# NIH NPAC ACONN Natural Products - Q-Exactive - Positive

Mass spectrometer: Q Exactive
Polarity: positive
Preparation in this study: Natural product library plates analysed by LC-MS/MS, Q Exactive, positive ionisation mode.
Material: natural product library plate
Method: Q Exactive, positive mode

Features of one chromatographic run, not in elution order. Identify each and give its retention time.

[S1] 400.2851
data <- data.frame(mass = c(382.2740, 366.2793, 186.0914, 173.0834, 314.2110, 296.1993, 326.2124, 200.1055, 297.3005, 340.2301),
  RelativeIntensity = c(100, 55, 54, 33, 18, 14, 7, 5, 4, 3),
  annotation = c("C25H36NO2+ (loss of H2O)", NA, "C12H12NO+", "C11H11NO+•", "C20H28NO2+ (loss of C5H10O)", NA, "C21H28NO2+ (loss of C4H10O)", NA, NA, NA))
Result: Likely formula C25H37NO3 ([M+H]+, ion C25H38NO3+). Likely class: Quinolines and derivatives. RT 11.9 min.

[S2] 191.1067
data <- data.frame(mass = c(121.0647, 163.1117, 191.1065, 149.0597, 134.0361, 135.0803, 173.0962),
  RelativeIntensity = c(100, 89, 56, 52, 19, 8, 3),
  annotation = c("C8H9O+ (loss of C4H6O)", "C11H15O+ (loss of CO)", "C12H15O2+ (precursor)", "C9H9O2+ (loss of C3H6)", "C8H6O2+•", "C9H11O+ (loss of C3H4O)", NA))
Result: Composition C12H15O2+; not identified further. RT 11.2 min.

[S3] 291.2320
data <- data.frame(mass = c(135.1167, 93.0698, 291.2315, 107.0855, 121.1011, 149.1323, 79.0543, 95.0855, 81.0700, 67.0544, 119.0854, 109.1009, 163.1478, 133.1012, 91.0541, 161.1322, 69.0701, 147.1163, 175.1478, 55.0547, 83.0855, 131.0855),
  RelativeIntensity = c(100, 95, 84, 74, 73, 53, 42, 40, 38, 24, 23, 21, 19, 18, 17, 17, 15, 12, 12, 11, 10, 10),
  annotation = c("C10H15+", "C7H9+", "C19H31O2+ (precursor)", "C8H11+", "C9H13+", "C11H17+", "C6H7+", "C7H11+", "C6H9+", "C5H7+", "C9H11+", "C8H13+", "C12H19+", "C10H13+", "C7H7+", "C12H17+", "C5H9+", "C11H15+", "C13H19+", "C4H7+", "C6H11+", "C10H11+"))
Result: Composition C19H31O2+; not identified further. Likely class: Fatty Acyls. RT 14.1 min.

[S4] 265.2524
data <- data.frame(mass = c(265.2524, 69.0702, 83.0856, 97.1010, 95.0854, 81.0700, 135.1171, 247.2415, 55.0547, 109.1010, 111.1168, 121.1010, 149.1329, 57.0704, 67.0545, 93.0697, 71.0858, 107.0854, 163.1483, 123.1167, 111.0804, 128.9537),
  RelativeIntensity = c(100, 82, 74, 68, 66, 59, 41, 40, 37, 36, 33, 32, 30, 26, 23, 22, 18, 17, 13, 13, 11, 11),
  annotation = c("C18H33O+ (precursor)", "C5H9+", "C6H11+", "C7H13+", "C7H11+", "C6H9+", "C10H15+", "C18H31+ (loss of H2O)", "C4H7+", "C8H13+", "C8H15+", "C9H13+", "C11H17+", "C4H9+", "C5H7+", "C7H9+", "C5H11+", "C8H11+", "C12H19+", "C9H15+", "C7H11O+", NA))
Result: Composition C18H33O+; not identified further. Likely class: Fatty Acyls. RT 16.3 min.

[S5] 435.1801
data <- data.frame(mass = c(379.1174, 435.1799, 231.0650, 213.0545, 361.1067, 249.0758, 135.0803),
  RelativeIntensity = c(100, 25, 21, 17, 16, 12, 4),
  annotation = c("C22H19O6+ (loss of C4H8)", "C26H27O6+ (precursor)", "C13H11O4+", "C13H9O3+", "C22H17O5+ (loss of C4H10O)", "C13H13O5+", NA))
Result: Likely formula C26H26O6 ([M+H]+, ion C26H27O6+). Likely class: Isoflavonoids. RT 16.3 min.
Structure candidates for C26H26O6 [M+H]+, most likely first: COc1cc(O)ccc1-c1coc2c(CC=C(C)C)c3c(c(O)c2c1=O)C=CC(C)(C)O3 0.28; none of these 0.72

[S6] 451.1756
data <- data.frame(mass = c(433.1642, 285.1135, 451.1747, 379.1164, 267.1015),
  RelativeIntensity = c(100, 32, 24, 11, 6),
  annotation = c("C26H25O6+ (loss of H2O)", NA, "C26H27O7+ (precursor)", "C22H19O6+ (loss of C4H8O)", "C17H15O3+"))
Result: Likely formula C26H26O7 ([M+H]+, ion C26H27O7+). Likely class: Isoflavonoids. RT 12.3 min.

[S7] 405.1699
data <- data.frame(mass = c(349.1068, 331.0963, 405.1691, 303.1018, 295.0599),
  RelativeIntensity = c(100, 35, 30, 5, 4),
  annotation = c("C21H17O5+ (loss of C4H8)", "C21H15O4+ (loss of C4H10O)", "C25H25O5+ (precursor)", "C20H15O3+", NA))
Result: osajin, CC(C)=CCc1c2c(c3occ(-c4ccc(O)cc4)c(=O)c3c1O)C=CC(C)(C)O2 or a close isomer (C25H24O5, [M+H]+). Likely class: Isoflavonoids. RT 15.9 min.
Structure candidates for C25H24O5 [M+H]+, most likely first: osajin, CC(C)=CCc1c2c(c3occ(-c4ccc(O)cc4)c(=O)c3c1O)C=CC(C)(C)O2 0.46; Warangalone, CC(C)=CCc1c2c(c(O)c3c(=O)c(-c4ccc(O)cc4)coc13)C=CC(C)(C)O2 0.03; none of these 0.51
